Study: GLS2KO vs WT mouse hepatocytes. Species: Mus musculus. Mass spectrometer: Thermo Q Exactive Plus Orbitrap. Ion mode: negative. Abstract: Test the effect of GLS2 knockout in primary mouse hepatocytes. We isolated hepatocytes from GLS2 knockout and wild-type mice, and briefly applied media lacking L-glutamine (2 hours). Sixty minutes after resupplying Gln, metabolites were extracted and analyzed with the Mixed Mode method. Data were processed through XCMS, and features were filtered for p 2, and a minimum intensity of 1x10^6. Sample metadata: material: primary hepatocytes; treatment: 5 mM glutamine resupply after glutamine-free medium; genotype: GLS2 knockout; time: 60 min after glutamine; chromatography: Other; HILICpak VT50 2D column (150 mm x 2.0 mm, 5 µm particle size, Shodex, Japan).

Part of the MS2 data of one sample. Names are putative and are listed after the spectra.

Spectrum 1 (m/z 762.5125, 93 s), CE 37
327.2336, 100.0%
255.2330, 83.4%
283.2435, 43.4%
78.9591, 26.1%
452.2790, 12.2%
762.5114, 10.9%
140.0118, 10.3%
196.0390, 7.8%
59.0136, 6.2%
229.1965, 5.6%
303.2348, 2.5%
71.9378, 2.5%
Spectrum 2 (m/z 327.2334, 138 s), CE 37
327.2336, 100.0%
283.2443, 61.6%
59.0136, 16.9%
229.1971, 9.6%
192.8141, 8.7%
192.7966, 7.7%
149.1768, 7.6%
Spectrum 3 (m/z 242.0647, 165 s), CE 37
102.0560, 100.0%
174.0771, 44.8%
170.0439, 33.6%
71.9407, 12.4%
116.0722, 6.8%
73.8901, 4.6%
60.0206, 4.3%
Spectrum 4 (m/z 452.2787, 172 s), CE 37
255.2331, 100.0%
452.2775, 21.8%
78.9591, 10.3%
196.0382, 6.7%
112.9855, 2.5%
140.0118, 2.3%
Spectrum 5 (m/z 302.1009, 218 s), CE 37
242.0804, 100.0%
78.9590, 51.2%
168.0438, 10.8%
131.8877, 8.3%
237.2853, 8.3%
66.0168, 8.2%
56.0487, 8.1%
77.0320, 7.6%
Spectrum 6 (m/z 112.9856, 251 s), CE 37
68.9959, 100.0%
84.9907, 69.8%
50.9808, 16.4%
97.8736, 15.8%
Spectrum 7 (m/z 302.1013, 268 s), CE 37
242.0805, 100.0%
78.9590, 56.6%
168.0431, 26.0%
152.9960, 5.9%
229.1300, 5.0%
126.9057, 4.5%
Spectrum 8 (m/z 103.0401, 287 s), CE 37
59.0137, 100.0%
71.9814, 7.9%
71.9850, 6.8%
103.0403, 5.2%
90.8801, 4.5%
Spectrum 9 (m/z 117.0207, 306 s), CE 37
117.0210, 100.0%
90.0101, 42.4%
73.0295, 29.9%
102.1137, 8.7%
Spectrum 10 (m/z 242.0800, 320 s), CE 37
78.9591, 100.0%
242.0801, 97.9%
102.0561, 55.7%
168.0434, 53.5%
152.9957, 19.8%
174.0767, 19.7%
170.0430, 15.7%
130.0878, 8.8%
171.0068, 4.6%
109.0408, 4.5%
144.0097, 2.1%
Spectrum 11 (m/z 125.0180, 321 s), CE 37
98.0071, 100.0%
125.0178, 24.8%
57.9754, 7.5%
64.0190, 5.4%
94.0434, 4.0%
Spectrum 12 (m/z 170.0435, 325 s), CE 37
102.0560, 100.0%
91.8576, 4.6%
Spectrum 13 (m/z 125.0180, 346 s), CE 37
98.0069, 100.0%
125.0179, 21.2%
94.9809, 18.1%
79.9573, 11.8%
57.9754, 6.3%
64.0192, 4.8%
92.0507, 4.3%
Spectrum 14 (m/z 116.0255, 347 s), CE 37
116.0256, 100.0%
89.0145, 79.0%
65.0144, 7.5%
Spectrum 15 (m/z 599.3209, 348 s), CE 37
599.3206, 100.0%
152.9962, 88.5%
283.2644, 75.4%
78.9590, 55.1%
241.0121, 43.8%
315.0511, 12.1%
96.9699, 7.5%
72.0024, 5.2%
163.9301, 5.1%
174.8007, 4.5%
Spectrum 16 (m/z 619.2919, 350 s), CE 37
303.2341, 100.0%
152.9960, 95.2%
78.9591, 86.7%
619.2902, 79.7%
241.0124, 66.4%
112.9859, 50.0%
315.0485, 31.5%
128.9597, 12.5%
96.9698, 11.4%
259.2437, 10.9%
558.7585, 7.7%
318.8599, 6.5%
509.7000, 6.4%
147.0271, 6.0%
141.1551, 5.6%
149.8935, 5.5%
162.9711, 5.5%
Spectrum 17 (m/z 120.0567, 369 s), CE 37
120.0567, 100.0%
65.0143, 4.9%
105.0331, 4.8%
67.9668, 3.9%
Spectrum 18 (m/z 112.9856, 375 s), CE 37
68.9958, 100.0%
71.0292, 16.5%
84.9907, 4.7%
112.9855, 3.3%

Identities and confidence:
1 (762.5125): Lipid PE 38:6 (C43H74NO8P, [M-H]-); chains and positions are not fixed.
Annotated peaks: 762.5114: C43H73NO8P- precursor | 327.2336: C22H31O2- | 283.2435: C21H31- | 255.2330: C16H31O2- | 229.1965: C17H25- | 196.0390: C5H11NO5P- | 140.0118: C2H7NO4P- | 78.9591: O3P- | 59.0136: C2H3O2-
2 (327.2334): Lipid FA 22:6 (C22H32O2, [M-H]-); chains and positions are not fixed.
Annotated peaks: 327.2336: C22H31O2- precursor | 283.2443: C21H31- | 229.1971: C17H25- | 59.0136: C2H3O2-
3 (242.0647): C8H13NNaO6-; most likely C7H13NO4 as [M-H+HCOONa]-. No structure assigned. Class: Carboxylic acids and derivatives. Another ion of the same compound would help confirm this. Confidence 0.92.
Annotated peaks: 174.0771: C7H12NO4- | 170.0439: C5H9NNaO4- | 116.0722: C5H10NO2- | 102.0560: C4H8NO2-
4 (452.2787): LPE 16:0, C21H44NO7P, [M-H]-; lysophosphatidylethanolamine by its class-specific fragments. Branching and the place of the chain on the backbone are not determined.
Annotated peaks: 452.2775: C21H43NO7P- precursor | 255.2331: C16H31O2- | 196.0382: C5H11NO5P- | 78.9591: O3P-
5 (302.1009): The ion is C9H21NO8P-. Class: Organic phosphoric acids and derivatives.
Annotated peaks: 242.0804: C7H17NO6P- | 168.0438: C4H11NO4P- | 78.9590: O3P-
Possible structures (probability): Glycero-3-phosphocholine, C[N+](C)(C)CCOP(=O)([O-])OCC(O)CO as [M+HCOO]-, p=0.28 | CN(C)CCOP(=O)(O)OCC(O)CO as [M+CH3COO]-, p=0.09 | beta-glycerylphosphocholine, C[N+](C)(C)CCOP(=O)([O-])OC(CO)CO as [M+HCOO]-, p=0.05 | something else, p=0.58
6 (112.9856): C2F3O2-; most likely C2HF3O2 as [M-H]-. No structure assigned. Confidence 0.98.
Annotated peaks: 84.9907: CF3O- | 68.9959: CF3-
Possible structures for C2HF3O2 [M-H]- (probability): Trifluoroacetic acid, O=C(O)C(F)(F)F, p=0.41 | 2,2-difluoro-2-hydroxyacetyl fluoride, O=C(F)C(O)(F)F, p=0.19 | fluoro 2,2-difluoroacetate, O=C(OF)C(F)F, p=0.04 | something else, p=0.36
7 (302.1013): The ion is C9H21NO8P-.
Annotated peaks: 242.0805: C7H17NO6P- | 168.0431: C4H11NO4P- | 152.9960: C3H6O5P- | 78.9590: O3P-
Possible structures (probability): Glycero-3-phosphocholine, C[N+](C)(C)CCOP(=O)([O-])OCC(O)CO as [M+HCOO]-, p=0.28 | CN(C)CCOP(=O)(O)OCC(O)CO as [M+CH3COO]-, p=0.09 | beta-glycerylphosphocholine, C[N+](C)(C)CCOP(=O)([O-])OC(CO)CO as [M+HCOO]-, p=0.05 | something else, p=0.58
8 (103.0401): The ion is C4H7O3-. Confidence 1.00.
Annotated peaks: 103.0403: C4H7O3- precursor | 59.0137: C2H3O2-
9 (117.0207): C5HN4-; most likely C5H2N4 as [M-H]-. No structure assigned. Confidence 0.90.
Annotated peaks: 117.0210: C5HN4- precursor | 90.0101: C4N3-
Possible structures for C5H2N4 [M-H]- (probability): 1H-imidazole-4,5-dicarbonitrile, N#Cc1nc[nH]c1C#N, p=0.37 | something else, p=0.63
10 (242.0800): The ion is C7H17NO6P-.
Annotated peaks: 242.0801: C7H17NO6P- precursor | 171.0068: C3H8O6P- | 168.0434: C4H11NO4P- | 152.9957: C3H6O5P- | 130.0878: C6H12NO2- | 102.0561: C4H8NO2- | 78.9591: O3P-
11 (125.0180): C5H5N2S-; most likely C5H6N2S as [M-H]-. No structure assigned. Confidence 0.99.
Annotated peaks: 125.0178: C5H5N2S- precursor | 98.0071: C4H4NS- | 64.0190: C4H2N- | 57.9754: CNS-
12 (170.0435): The ion is C5H9NNaO4-. Another ion of the same compound would help confirm this. Confidence 0.90.
Annotated peaks: 102.0560: C4H8NO2-
13 (125.0180): C5H5N2S-; most likely C5H6N2S as [M-H]-. No structure assigned.
Annotated peaks: 125.0179: C5H5N2S- precursor | 98.0069: C4H4NS- | 64.0192: C4H2N- | 57.9754: CNS-
14 (116.0255): C6H2N3-; most likely C6H3N3 as [M-H]-. No structure assigned.
Possible structures for C6H3N3 [M-H]- (probability): prop-1-ene-1,1,3-tricarbonitrile, N#CCC=C(C#N)C#N, p=0.06 | 1H-pyrrole-3,4-dicarbonitrile, N#Cc1c[nH]cc1C#N, p=0.03 | 1H-pyrrole-2,3-dicarbonitrile, N#Cc1cc[nH]c1C#N, p=0.03 | something else, p=0.88
15 (599.3209): lysophosphatidylinositol; LPI 18:0; C27H53O12P; [M-H]-.
Annotated peaks: 599.3206: C27H52O12P- precursor | 283.2644: C18H35O2- | 241.0121: C6H10O8P- | 152.9962: C3H6O5P- | 96.9699: H2O4P- | 78.9590: O3P-
16 (619.2919): lysophosphatidylinositol; LPI 20:4; C29H49O12P; [M-H]-. The chain is known only by its carbons and double bonds.
Annotated peaks: 619.2902: C29H48O12P- precursor | 315.0485: C9H16O10P- | 303.2341: C20H31O2- | 259.2437: C19H31- | 241.0124: C6H10O8P- | 152.9960: C3H6O5P- | 96.9698: H2O4P- | 78.9591: O3P-
17 (120.0567): The ion is C6H6N3-. Confidence 0.97.
Annotated peaks: 120.0567: C6H6N3- precursor | 105.0331: C5H3N3-• | 65.0143: C3HN2-
18 (112.9856): C2F3O2-; most likely C2HF3O2 as [M-H]-. No structure assigned. Class: Carboxylic acids and derivatives.
Annotated peaks: 112.9855: C2F3O2- precursor | 84.9907: CF3O- | 68.9958: CF3-
Possible structures for C2HF3O2 [M-H]- (probability): Trifluoroacetic acid, O=C(O)C(F)(F)F, p=0.49 | 2,2-difluoro-2-hydroxyacetyl fluoride, O=C(F)C(O)(F)F, p=0.14 | difluoromethyl carbonofluoridate, O=C(F)OC(F)F, p=0.04 | something else, p=0.33
